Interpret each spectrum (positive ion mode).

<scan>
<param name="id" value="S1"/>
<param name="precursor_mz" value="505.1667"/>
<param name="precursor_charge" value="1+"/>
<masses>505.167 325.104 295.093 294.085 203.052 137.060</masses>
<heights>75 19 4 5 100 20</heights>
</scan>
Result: Level 2: Hovetrichoside A | C23H30O11 | [M+Na]+ | COc1cc(C(CO)C(OC2OC(CO)C(O)C(O)C2O)c2ccc(O)c(OC)c2)ccc1O No standard was run, so an isomer is possible. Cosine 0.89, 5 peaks. RT = 1.9 min.
Fragment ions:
137.060 C8H9O2+
203.052 C6H12NaO6+
295.093 C16H16NaO4+
325.104 C17H18NaO5+
505.167 precursor

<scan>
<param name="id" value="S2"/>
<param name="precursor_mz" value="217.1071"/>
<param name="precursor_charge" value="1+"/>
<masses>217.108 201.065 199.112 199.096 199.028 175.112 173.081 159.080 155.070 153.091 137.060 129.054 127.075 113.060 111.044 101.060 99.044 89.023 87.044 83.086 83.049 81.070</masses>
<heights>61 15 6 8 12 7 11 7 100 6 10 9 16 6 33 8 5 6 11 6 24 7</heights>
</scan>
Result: Best ion formula, uncertain: C10H17O5+. Estimated probability 0.59. RT = 2.0 min.
Fragment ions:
81.070 C6H9+
83.049 C5H7O+
83.086 C6H11+
87.044 C4H7O2+
89.023 C3H5O3+
99.044 C5H7O2+
101.060 C5H9O2+
111.044 C6H7O2+
113.060 C6H9O2+
127.075 C7H11O2+ (loss of C3H6O3)
129.054 C6H9O3+ (loss of C4H8O2)
137.060 C8H9O2+ (loss of C2H8O3)
153.091 C9H13O2+ (loss of CH2O2 + H2O)
155.070 C8H11O3+ (loss of C2H6O2)
173.081 C8H13O4+ (loss of C2H4O)
199.096 C10H15O4+ (loss of H2O)
217.108 precursor

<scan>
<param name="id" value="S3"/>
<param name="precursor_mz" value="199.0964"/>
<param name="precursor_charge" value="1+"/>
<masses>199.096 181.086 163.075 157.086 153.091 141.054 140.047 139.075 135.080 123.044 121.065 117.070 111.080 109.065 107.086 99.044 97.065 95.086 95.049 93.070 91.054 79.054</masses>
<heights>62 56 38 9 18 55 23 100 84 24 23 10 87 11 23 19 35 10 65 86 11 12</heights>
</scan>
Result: Likely formula C10H14O4 ([M+H]+, ion C10H15O4+). Estimated probability 0.86. RT = 1.8 min.
Fragment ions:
79.054 C6H7+
91.054 C7H7+
93.070 C7H9+
95.049 C6H7O+
95.086 C7H11+
97.065 C6H9O+
99.044 C5H7O2+
107.086 C8H11+ (loss of C2H4O4)
109.065 C7H9O+ (loss of C3H6O3)
111.080 C7H11O+ (loss of C3H4O3)
117.070 C9H9+ (loss of CH6O4)
121.065 C8H9O+ (loss of C2H6O3)
123.044 C7H7O2+ (loss of C3H8O2)
135.080 C9H11O+ (loss of CH2O2 + H2O)
139.075 C8H11O2+ (loss of C2H4O2)
140.047 C7H8O3+•
141.054 C7H9O3+ (loss of C3H6O)
153.091 C9H13O2+ (loss of CH2O2)
157.086 C8H13O3+ (loss of C2H2O)
163.075 C10H11O2+ (loss of 2 H2O)
181.086 C10H13O3+ (loss of H2O)
199.096 precursor

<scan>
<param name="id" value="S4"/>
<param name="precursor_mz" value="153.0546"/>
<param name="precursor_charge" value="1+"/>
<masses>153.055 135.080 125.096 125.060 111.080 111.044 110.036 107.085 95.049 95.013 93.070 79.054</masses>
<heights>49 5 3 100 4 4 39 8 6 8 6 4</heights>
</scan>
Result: Ion formula C8H9O3+; adduct and structure open. Possibly formed in the source. Estimated probability 1.00. RT = 1.9 min.
Fragment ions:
95.013 C5H3O2+ (loss of C3H6O)
95.049 C6H7O+ (loss of C2H2O2)
110.036 C6H6O2+•
125.060 C7H9O2+ (loss of CO)
153.055 precursor

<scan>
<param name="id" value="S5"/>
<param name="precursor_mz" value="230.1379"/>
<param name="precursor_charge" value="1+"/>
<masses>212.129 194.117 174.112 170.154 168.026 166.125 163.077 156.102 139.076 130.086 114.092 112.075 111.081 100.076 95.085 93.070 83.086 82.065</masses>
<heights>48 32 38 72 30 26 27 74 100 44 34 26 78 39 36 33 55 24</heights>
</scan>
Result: Best ion formula, uncertain: C11H20NO4+. Estimated probability 0.70. RT = 1.9 min.
Fragment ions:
82.065 C5H8N+
83.086 C6H11+
93.070 C7H9+
95.085 C7H11+
100.076 C5H10NO+
111.081 C7H11O+
112.075 C6H10NO+
114.092 C6H12NO+
130.086 C6H12NO2+
139.076 C8H11O2+ (loss of C3H9NO2)
156.102 C8H14NO2+ (loss of C3H6O2)
174.112 C8H16NO3+ (loss of C3H4O)
194.117 C11H16NO2+ (loss of 2 H2O)
212.129 C11H18NO3+ (loss of H2O)

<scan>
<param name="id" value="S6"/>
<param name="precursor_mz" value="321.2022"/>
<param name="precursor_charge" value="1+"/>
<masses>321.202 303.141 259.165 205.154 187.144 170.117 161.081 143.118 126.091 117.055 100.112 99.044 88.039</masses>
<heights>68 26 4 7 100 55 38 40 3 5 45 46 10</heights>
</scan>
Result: Likely formula C14H28N2O6 ([M+H]+, ion C14H29N2O6+). Estimated probability 0.95. RT = 1.8 min.
Fragment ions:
88.039 C3H6NO2+
99.044 C5H7O2+
100.112 C6H14N+
117.055 C5H9O3+
143.118 C7H15N2O+
161.081 C7H13O4+
170.117 C9H16NO2+
187.144 C9H19N2O2+
205.154 C9H21N2O3+
321.202 precursor

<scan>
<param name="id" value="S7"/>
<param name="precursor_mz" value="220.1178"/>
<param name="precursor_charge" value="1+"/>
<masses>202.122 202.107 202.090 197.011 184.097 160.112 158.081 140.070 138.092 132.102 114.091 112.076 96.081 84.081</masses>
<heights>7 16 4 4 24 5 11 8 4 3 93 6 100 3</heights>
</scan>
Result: Likely formula C9H17NO5 ([M+H]+, ion C9H18NO5+). Estimated probability 0.95. RT = 1.9 min.
Fragment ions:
96.081 C6H10N+
112.076 C6H10NO+
114.091 C6H12NO+
138.092 C8H12NO+ (loss of CH6O4)
140.070 C7H10NO2+ (loss of C2H8O3)
158.081 C7H12NO3+ (loss of C2H6O2)
184.097 C9H14NO3+ (loss of 2 H2O)
202.107 C9H16NO4+ (loss of H2O)

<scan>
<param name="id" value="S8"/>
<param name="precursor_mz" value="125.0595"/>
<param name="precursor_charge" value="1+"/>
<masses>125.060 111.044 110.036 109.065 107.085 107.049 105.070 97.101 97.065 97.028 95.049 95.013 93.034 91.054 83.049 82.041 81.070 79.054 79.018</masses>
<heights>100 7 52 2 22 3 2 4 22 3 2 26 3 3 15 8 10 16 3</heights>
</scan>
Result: Likely formula C7H8O2 ([M+H]+, ion C7H9O2+). Class: Phenols. Estimated probability 0.95. RT = 2.0 min.
Chance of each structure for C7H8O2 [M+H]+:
Guaiacol, COc1ccccc1O (0.12)
3-methoxyphenol, COc1cccc(O)c1 (0.06)
4-Methoxyphenol, COc1ccc(O)cc1 (0.06)
Methylhydroquinone, Cc1cc(O)ccc1O (0.05)
none of these (0.71)
Fragment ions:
79.018 C5H3O+ (loss of C2H6O)
79.054 C6H7+ (loss of CH2O2)
81.070 C6H9+ (loss of CO2)
83.049 C5H7O+ (loss of C2H2O)
93.034 C6H5O+ (loss of CH4O)
95.013 C5H3O2+ (loss of C2H6)
97.028 C5H5O2+ (loss of C2H4)
97.065 C6H9O+ (loss of CO)
107.049 C7H7O+ (loss of H2O)
110.036 C6H6O2+•
111.044 C6H7O2+ (loss of CH2)
125.060 precursor

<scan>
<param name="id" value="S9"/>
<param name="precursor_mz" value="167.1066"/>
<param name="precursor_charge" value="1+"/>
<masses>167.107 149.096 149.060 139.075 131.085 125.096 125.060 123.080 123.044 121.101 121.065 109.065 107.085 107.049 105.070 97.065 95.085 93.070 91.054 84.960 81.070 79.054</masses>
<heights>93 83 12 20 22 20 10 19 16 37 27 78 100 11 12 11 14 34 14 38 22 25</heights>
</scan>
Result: Ion formula C10H15O2+; adduct and structure open. Estimated probability 1.00. RT = 1.9 min.
Fragment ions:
79.054 C6H7+ (loss of C4H8O2)
81.070 C6H9+ (loss of C4H6O2)
91.054 C7H7+ (loss of C3H8O2)
93.070 C7H9+ (loss of C3H6O2)
95.085 C7H11+ (loss of C3H4O2)
97.065 C6H9O+ (loss of C4H6O)
105.070 C8H9+ (loss of C2H6O2)
107.049 C7H7O+ (loss of C3H8O)
107.085 C8H11+ (loss of C2H4O2)
109.065 C7H9O+ (loss of C3H6O)
121.065 C8H9O+ (loss of C2H6O)
121.101 C9H13+ (loss of CH2O2)
123.044 C7H7O2+ (loss of C3H8)
123.080 C8H11O+ (loss of C2H4O)
125.060 C7H9O2+ (loss of C3H6)
131.085 C10H11+ (loss of 2 H2O)
139.075 C8H11O2+ (loss of C2H4)
149.096 C10H13O+ (loss of H2O)
167.107 precursor

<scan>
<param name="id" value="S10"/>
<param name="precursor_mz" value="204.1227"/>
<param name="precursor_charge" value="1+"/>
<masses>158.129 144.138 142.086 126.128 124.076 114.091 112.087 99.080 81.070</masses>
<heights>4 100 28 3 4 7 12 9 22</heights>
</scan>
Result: Ion formula C9H18NO4+; adduct and structure open. Estimated probability 0.93. RT = 1.9 min.
Fragment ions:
81.070 C6H9+
99.080 C6H11O+
114.091 C6H12NO+ (loss of C3H6O3)
124.076 C7H10NO+ (loss of C2H8O3)
142.086 C7H12NO2+ (loss of C2H6O2)

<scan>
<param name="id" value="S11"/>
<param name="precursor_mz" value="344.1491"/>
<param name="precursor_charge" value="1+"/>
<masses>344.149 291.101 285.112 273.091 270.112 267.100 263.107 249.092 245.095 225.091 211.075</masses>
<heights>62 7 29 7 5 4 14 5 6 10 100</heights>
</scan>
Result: Best ion formula, uncertain: C19H22NO5+. Estimated probability 0.84. RT = 1.8 min.
Fragment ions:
211.075 C14H11O2+
225.091 C15H13O2+
245.095 C18H13O+ (loss of CH9NO4)
249.092 C17H13O2+ (loss of C2H9NO3)
263.107 C18H15O2+ (loss of CH7NO3)
267.100 C17H15O3+ (loss of C2H7NO2)
270.112 C16H16NO3+ (loss of C3H6O2)
273.091 C19H13O2+ (loss of H9NO3)
285.112 C17H17O4+ (loss of C2H5NO)
291.101 C19H15O3+ (loss of 2 H2O + NH3)
344.149 precursor

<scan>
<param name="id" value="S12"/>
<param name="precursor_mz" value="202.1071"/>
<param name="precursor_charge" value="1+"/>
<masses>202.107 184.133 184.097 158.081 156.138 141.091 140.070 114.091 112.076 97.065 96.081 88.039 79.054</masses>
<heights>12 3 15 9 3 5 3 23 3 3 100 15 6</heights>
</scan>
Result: Ion formula C9H16NO4+; adduct and structure open. Estimated probability 0.97. RT = 1.9 min.
Fragment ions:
79.054 C6H7+
88.039 C3H6NO2+
96.081 C6H10N+
114.091 C6H12NO+ (loss of C3H4O3)
141.091 C8H13O2+ (loss of CH3NO2)
158.081 C7H12NO3+ (loss of C2H4O)
184.097 C9H14NO3+ (loss of H2O)
202.107 precursor

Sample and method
Organism listed for the study: Homo sapiens
MS platform: Q Exactive
Preparation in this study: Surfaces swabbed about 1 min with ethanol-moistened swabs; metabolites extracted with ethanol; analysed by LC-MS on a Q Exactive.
Material: surface swab
Extract: ethanol
Setting: house
Study: Homechem LCMS data
Repository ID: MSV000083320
